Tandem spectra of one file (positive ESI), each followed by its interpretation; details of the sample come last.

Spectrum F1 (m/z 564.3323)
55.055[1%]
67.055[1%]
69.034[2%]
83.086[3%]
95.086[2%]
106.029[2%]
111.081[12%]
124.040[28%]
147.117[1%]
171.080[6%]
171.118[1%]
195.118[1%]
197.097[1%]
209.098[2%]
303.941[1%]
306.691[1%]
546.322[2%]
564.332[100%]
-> Level 4: C34H46NO6+.
Peaks: 55.055 C4H7+ | 67.055 C5H7+ | 69.034 C4H5O+ | 83.086 C6H11+ | 95.086 C7H11+ | 106.029 C6H4NO+ | 111.081 C7H11O+ | 124.040 C6H6NO2+ | 147.117 C11H15+ | 171.080 C12H11O+ | 171.118 C13H15+ | 197.097 C14H13O+ | 546.322 C34H44NO5+ | 564.332 C34H46NO6+ precursor

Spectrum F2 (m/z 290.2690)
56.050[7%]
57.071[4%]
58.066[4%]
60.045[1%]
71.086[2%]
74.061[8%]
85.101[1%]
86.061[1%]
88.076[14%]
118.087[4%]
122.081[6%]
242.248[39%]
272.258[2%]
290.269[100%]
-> Likely formula C16H35NO3 ([M+H]+, ion C16H36NO3+). (p = 0.90).
Peaks: 56.050 C3H6N+ | 57.071 C4H9+ | 58.066 C3H8N+ | 71.086 C5H11+ | 74.061 C3H8NO+ | 88.076 C4H10NO+ | 118.087 C5H12NO2+ | 122.081 C4H12NO3+ | 242.248 C15H32NO+ | 272.258 C16H34NO2+ | 290.269 C16H36NO3+ precursor
Possible structures for C16H35NO3 [M+H]+ (probability): N,N-bis(2-hydroxyethyl)dodecan-1-amine oxide, CCCCCCCCCCCC[N+]([O-])(CCO)CCO: 0.49 | other: 0.51

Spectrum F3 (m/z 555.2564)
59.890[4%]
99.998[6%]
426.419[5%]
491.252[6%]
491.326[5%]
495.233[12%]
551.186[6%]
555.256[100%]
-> No annotation.

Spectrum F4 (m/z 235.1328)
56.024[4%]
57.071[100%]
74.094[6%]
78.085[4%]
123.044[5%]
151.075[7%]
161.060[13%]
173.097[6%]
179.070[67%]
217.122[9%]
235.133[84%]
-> Likely formula C14H18O3 ([M+H]+, ion C14H19O3+). (p = 0.94).
Peaks: 57.071 C4H9+ | 123.044 C7H7O2+ | 151.075 C9H11O2+ | 161.060 C10H9O2+ | 173.097 C12H13O+ | 179.070 C10H11O3+ | 217.122 C14H17O2+ | 235.133 C14H19O3+ precursor
Possible structures for C14H18O3 [M+H]+ (probability): 7-tert-butyl-5,8-dihydroxy-3,4-dihydro-2H-naphthalen-1-one, CC(C)(C)c1cc(O)c2c(c1O)C(=O)CCC2: 0.09 | 1-(3-acetyl-5-tert-butyl-2-hydroxyphenyl)ethanone, CC(=O)c1cc(C(C)(C)C)cc(C(C)=O)c1O: 0.04 | CC(C)(C)c1cc(C(=O)O)c(O)c2c1CCC2: 0.04 | other: 0.83

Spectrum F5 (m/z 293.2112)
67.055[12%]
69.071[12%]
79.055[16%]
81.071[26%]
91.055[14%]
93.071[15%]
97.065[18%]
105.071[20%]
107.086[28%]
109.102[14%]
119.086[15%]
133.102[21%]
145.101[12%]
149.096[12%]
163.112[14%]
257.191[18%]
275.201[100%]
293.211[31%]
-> Composition C18H29O3+; not identified further. Class: Fatty Acyls. (p = 1.00).
Peaks: 67.055 C5H7+ | 69.071 C5H9+ | 79.055 C6H7+ | 81.071 C6H9+ | 91.055 C7H7+ | 93.071 C7H9+ | 97.065 C6H9O+ | 105.071 C8H9+ | 107.086 C8H11+ | 109.102 C8H13+ | 119.086 C9H11+ | 133.102 C10H13+ | 145.101 C11H13+ | 149.096 C10H13O+ | 163.112 C11H15O+ | 257.191 C18H25O+ | 275.201 C18H27O2+ | 293.211 C18H29O3+ precursor

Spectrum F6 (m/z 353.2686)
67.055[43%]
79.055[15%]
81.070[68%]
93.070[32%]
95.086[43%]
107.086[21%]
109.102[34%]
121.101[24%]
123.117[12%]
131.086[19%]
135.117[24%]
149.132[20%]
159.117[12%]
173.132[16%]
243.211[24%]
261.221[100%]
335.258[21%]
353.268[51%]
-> Composition C21H37O4+; not identified further. (p = 1.00).
Peaks: 67.055 C5H7+ | 79.055 C6H7+ | 81.070 C6H9+ | 93.070 C7H9+ | 95.086 C7H11+ | 107.086 C8H11+ | 109.102 C8H13+ | 121.101 C9H13+ | 123.117 C9H15+ | 131.086 C10H11+ | 135.117 C10H15+ | 149.132 C11H17+ | 159.117 C12H15+ | 173.132 C13H17+ | 243.211 C18H27+ | 261.221 C18H29O+ | 353.268 C21H37O4+ precursor

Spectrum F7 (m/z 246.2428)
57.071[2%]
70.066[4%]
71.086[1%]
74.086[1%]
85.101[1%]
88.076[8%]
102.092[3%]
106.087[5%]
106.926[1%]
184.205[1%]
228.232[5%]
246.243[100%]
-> Composition C14H32NO2+; not identified further. (p = 1.00).
Peaks: 57.071 C4H9+ | 71.086 C5H11+ | 85.101 C6H13+ | 228.232 C14H30NO+ | 246.243 C14H32NO2+ precursor

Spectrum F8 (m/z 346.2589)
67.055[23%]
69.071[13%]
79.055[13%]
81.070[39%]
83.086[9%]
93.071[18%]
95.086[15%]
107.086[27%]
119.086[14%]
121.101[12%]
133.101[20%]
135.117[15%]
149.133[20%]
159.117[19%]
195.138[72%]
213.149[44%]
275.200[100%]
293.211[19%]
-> Likely formula C18H32O5 ([M+NH4]+, ion C18H36NO5+). Class: Fatty Acyls. (p = 0.95).
Peaks: 67.055 C5H7+ | 69.071 C5H9+ | 79.055 C6H7+ | 81.070 C6H9+ | 83.086 C6H11+ | 93.071 C7H9+ | 95.086 C7H11+ | 107.086 C8H11+ | 119.086 C9H11+ | 121.101 C9H13+ | 133.101 C10H13+ | 135.117 C10H15+ | 149.133 C11H17+ | 159.117 C12H15+ | 213.149 C12H21O3+ | 275.200 C18H27O2+ | 293.211 C18H29O3+

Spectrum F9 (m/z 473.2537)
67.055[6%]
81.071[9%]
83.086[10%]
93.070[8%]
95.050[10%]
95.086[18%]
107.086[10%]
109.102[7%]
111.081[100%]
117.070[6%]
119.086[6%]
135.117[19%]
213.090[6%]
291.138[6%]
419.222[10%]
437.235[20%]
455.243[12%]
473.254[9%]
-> Composition C27H37O7+; not identified further. (p = 0.93).
Peaks: 67.055 C5H7+ | 81.071 C6H9+ | 83.086 C6H11+ | 93.070 C7H9+ | 95.050 C6H7O+ | 95.086 C7H11+ | 107.086 C8H11+ | 109.102 C8H13+ | 111.081 C7H11O+ | 117.070 C9H9+ | 119.086 C9H11+ | 135.117 C10H15+ | 419.222 C27H31O4+ | 455.243 C27H35O6+ | 473.254 C27H37O7+ precursor

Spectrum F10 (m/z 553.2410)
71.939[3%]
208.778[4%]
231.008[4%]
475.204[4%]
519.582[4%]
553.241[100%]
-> Not annotated.

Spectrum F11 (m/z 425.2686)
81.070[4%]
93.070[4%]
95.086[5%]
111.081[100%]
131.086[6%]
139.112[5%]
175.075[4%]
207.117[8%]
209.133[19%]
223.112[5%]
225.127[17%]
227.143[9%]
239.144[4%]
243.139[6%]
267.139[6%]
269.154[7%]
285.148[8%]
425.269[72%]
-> Composition C27H37O4+; not identified further. (p = 0.96).
Peaks: 81.070 C6H9+ | 95.086 C7H11+ | 111.081 C7H11O+ | 131.086 C10H11+ | 139.112 C9H15O+ | 207.117 C16H15+ | 209.133 C16H17+ | 223.112 C16H15O+ | 227.143 C16H19O+ | 243.139 C16H19O2+ | 267.139 C18H19O2+ | 269.154 C18H21O2+ | 285.148 C18H21O3+ | 425.269 C27H37O4+ precursor

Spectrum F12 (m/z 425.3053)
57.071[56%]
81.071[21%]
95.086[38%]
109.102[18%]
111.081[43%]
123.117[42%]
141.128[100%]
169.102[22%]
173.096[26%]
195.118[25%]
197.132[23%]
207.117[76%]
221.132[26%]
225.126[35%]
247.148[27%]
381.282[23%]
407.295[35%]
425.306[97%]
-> Composition C28H41O3+; not identified further. (p = 0.94).
Peaks: 57.071 C4H9+ | 81.071 C6H9+ | 95.086 C7H11+ | 109.102 C8H13+ | 111.081 C7H11O+ | 123.117 C9H15+ | 141.128 C9H17O+ | 169.102 C13H13+ | 173.096 C12H13O+ | 195.118 C15H15+ | 207.117 C16H15+ | 407.295 C28H39O2+ | 425.306 C28H41O3+ precursor

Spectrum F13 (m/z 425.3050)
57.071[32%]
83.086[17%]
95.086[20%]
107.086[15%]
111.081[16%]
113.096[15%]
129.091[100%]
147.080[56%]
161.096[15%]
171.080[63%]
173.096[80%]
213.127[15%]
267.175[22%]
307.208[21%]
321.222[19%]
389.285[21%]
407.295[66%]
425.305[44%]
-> Composition C28H41O3+; not identified further. (p = 0.99).
Peaks: 57.071 C4H9+ | 83.086 C6H11+ | 95.086 C7H11+ | 107.086 C8H11+ | 111.081 C7H11O+ | 113.096 C7H13O+ | 129.091 C7H13O2+ | 147.080 C10H11O+ | 161.096 C11H13O+ | 171.080 C12H11O+ | 173.096 C12H13O+ | 213.127 C15H17O+ | 267.175 C19H23O+ | 321.222 C23H29O+ | 389.285 C28H37O+ | 407.295 C28H39O2+ | 425.305 C28H41O3+ precursor

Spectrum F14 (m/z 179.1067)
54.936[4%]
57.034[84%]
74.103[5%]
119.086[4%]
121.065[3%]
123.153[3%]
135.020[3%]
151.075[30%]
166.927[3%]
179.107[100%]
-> Likely formula C11H14O2 ([M+H]+, ion C11H15O2+). (p = 0.94).
Peaks: 57.034 C3H5O+ | 119.086 C9H11+ | 151.075 C9H11O2+ | 179.107 C11H15O2+ precursor
Possible structures for C11H14O2 [M+H]+ (probability): 1-(4-ethoxyphenyl)propan-1-one, CCOc1ccc(C(=O)CC)cc1: 0.19 | 5-phenylvaleric acid, O=C(O)CCCCc1ccccc1: 0.05 | other: 0.76

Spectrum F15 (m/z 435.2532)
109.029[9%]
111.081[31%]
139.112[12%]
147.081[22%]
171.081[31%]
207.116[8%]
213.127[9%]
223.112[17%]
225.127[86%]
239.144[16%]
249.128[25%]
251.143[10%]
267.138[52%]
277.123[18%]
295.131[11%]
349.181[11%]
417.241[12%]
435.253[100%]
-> Composition C28H35O4+; not identified further. (p = 0.96).
Peaks: 109.029 C6H5O2+ | 111.081 C7H11O+ | 139.112 C9H15O+ | 147.081 C10H11O+ | 171.081 C12H11O+ | 223.112 C16H15O+ | 225.127 C16H17O+ | 239.144 C17H19O+ | 249.128 C18H17O+ | 251.143 C18H19O+ | 267.138 C18H19O2+ | 277.123 C19H17O2+ | 349.181 C23H25O3+ | 435.253 C28H35O4+ precursor

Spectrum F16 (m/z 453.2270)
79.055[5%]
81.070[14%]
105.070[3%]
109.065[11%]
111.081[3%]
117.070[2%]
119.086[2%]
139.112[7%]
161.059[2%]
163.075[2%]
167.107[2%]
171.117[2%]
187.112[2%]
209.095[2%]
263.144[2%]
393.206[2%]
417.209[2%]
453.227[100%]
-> Composition C27H33O6+; not identified further. (p = 0.99).
Peaks: 79.055 C6H7+ | 81.070 C6H9+ | 105.070 C8H9+ | 109.065 C7H9O+ | 111.081 C7H11O+ | 117.070 C9H9+ | 119.086 C9H11+ | 139.112 C9H15O+ | 161.059 C10H9O2+ | 163.075 C10H11O2+ | 167.107 C10H15O2+ | 171.117 C13H15+ | 187.112 C13H15O+ | 263.144 C19H19O+ | 393.206 C25H29O4+ | 453.227 C27H33O6+ precursor

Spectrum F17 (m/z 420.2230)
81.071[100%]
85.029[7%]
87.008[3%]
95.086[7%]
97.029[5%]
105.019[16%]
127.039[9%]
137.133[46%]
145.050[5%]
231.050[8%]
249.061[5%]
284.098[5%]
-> Likely formula C19H30O9 ([M+NH4]+, ion C19H34NO9+). (p = 0.98).
Peaks: 81.071 C6H9+ | 85.029 C4H5O2+ | 95.086 C7H11+ | 97.029 C5H5O2+ | 105.019 C3H5O4+ | 127.039 C6H7O3+ | 137.133 C10H17+ | 145.050 C6H9O4+ | 231.050 C9H11O7+ | 249.061 C9H13O8+ | 284.098 C9H18NO9+
Possible structures for C19H30O9 [M+NH4]+ (probability): C=CC(C)(CCC=C(C)C)OC1OC(COC(=O)CC(=O)O)C(O)C(O)C1O: 0.44 | CC(C)=CCCC(C)=CCOC1OC(COC(=O)CC(=O)O)C(O)C(O)C1O: 0.33 | other: 0.23

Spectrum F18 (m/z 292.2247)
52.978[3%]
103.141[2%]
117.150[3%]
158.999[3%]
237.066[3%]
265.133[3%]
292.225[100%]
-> Unassigned.

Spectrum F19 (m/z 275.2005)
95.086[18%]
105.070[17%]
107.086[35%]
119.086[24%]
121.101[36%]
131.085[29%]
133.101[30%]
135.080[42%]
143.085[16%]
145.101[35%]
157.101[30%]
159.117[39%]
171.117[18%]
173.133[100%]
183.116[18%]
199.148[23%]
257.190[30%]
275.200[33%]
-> Composition C18H27O2+; not identified further. Class: Prenol lipids. (p = 1.00).
Peaks: 95.086 C7H11+ | 105.070 C8H9+ | 107.086 C8H11+ | 119.086 C9H11+ | 121.101 C9H13+ | 131.085 C10H11+ | 133.101 C10H13+ | 135.080 C9H11O+ | 143.085 C11H11+ | 145.101 C11H13+ | 157.101 C12H13+ | 159.117 C12H15+ | 171.117 C13H15+ | 173.133 C13H17+ | 199.148 C15H19+ | 257.190 C18H25O+ | 275.200 C18H27O2+ precursor

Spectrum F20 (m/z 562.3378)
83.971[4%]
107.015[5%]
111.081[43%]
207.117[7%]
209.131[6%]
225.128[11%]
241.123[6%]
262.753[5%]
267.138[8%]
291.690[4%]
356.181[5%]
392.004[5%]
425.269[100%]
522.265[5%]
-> Composition C31H48NO8+; not identified further. This ion alone may not settle the call. (p = 0.95).
Peaks: 111.081 C7H11O+ | 207.117 C16H15+ | 225.128 C16H17O+ | 241.123 C16H17O2+ | 267.138 C18H19O2+ | 425.269 C27H37O4+

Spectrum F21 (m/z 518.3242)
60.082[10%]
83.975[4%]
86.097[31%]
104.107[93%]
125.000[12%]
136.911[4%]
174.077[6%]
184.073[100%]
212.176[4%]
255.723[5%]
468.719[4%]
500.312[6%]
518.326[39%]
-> lysophosphatidylcholine; LPC 18:3; C26H48NO7P; [M+H]+. Double-bond position and branching are not determined.
Peaks: 60.082 C3H10N+ | 86.097 C5H12N+ | 104.107 C5H14NO+ | 125.000 C2H6O4P+ | 174.077 C7H12NO4+ | 184.073 C5H15NO4P+ | 518.326 C26H49NO7P+ precursor

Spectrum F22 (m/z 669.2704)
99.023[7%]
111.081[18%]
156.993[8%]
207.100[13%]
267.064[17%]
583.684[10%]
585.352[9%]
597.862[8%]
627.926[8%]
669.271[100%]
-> Not annotated.

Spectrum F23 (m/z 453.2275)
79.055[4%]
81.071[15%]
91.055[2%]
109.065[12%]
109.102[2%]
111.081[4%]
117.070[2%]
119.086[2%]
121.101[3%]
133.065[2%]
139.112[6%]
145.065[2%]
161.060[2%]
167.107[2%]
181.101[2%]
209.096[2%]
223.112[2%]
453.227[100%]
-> Composition C27H33O6+; not identified further. (p = 0.99).
Peaks: 79.055 C6H7+ | 81.071 C6H9+ | 91.055 C7H7+ | 109.065 C7H9O+ | 109.102 C8H13+ | 111.081 C7H11O+ | 117.070 C9H9+ | 119.086 C9H11+ | 121.101 C9H13+ | 133.065 C9H9O+ | 139.112 C9H15O+ | 145.065 C10H9O+ | 161.060 C10H9O2+ | 167.107 C10H15O2+ | 181.101 C14H13+ | 209.096 C15H13O+ | 223.112 C16H15O+ | 453.227 C27H33O6+ precursor

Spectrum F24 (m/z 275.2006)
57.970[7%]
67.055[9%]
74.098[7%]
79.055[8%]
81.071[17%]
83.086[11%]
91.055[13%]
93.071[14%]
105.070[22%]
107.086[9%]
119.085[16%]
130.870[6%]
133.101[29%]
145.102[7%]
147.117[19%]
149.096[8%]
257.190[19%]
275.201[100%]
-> Composition C18H27O2+; not identified further. (p = 1.00).
Peaks: 67.055 C5H7+ | 79.055 C6H7+ | 81.071 C6H9+ | 83.086 C6H11+ | 91.055 C7H7+ | 93.071 C7H9+ | 105.070 C8H9+ | 107.086 C8H11+ | 119.085 C9H11+ | 133.101 C10H13+ | 145.102 C11H13+ | 147.117 C11H15+ | 149.096 C10H13O+ | 257.190 C18H25O+ | 275.201 C18H27O2+ precursor

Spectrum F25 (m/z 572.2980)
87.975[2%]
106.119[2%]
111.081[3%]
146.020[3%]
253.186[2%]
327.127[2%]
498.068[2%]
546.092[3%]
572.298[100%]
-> No annotation.

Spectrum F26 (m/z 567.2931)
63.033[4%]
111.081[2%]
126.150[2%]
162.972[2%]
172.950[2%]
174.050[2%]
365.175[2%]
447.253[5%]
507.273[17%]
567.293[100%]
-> Composition C31H44NaO8+; not identified further. (p = 0.97).
Peaks: 111.081 C7H11O+ | 365.175 C23H25O4+ | 447.253 C27H36NaO4+ | 507.273 C29H40NaO6+ | 567.293 C31H44NaO8+ precursor

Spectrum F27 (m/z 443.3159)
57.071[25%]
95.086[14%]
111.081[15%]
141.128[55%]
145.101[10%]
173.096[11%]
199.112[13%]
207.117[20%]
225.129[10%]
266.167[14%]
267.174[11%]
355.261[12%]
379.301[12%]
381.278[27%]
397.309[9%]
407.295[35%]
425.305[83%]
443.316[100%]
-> Composition C28H43O4+; not identified further. (p = 0.98).
Peaks: 57.071 C4H9+ | 95.086 C7H11+ | 111.081 C7H11O+ | 141.128 C9H17O+ | 145.101 C11H13+ | 173.096 C12H13O+ | 199.112 C14H15O+ | 207.117 C16H15+ | 225.129 C16H17O+ | 266.167 C19H22O+• | 379.301 C27H39O+ | 407.295 C28H39O2+ | 425.305 C28H41O3+ | 443.316 C28H43O4+ precursor

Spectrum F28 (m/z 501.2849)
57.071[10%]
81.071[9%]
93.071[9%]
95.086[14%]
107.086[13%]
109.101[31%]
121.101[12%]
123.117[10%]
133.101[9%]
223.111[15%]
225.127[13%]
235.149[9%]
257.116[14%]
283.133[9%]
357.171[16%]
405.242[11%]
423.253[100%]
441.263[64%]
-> Composition C29H41O7+; not identified further. (p = 0.93).
Peaks: 57.071 C4H9+ | 81.071 C6H9+ | 93.071 C7H9+ | 95.086 C7H11+ | 107.086 C8H11+ | 109.101 C8H13+ | 121.101 C9H13+ | 123.117 C9H15+ | 133.101 C10H13+ | 223.111 C16H15O+ | 225.127 C16H17O+ | 235.149 C18H19+ | 283.133 C18H19O3+ | 357.171 C21H25O5+ | 423.253 C27H35O4+ | 441.263 C27H37O5+

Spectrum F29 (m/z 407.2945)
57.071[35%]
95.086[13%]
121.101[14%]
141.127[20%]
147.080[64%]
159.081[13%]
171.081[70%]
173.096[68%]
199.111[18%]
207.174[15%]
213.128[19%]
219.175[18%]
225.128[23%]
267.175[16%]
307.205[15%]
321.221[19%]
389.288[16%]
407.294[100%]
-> Composition C28H39O2+; not identified further. (p = 0.97).
Peaks: 57.071 C4H9+ | 95.086 C7H11+ | 121.101 C9H13+ | 141.127 C9H17O+ | 147.080 C10H11O+ | 159.081 C11H11O+ | 171.081 C12H11O+ | 173.096 C12H13O+ | 199.111 C14H15O+ | 207.174 C14H23O+ | 213.128 C15H17O+ | 219.175 C15H23O+ | 225.128 C16H17O+ | 267.175 C19H23O+ | 321.221 C23H29O+ | 407.294 C28H39O2+ precursor
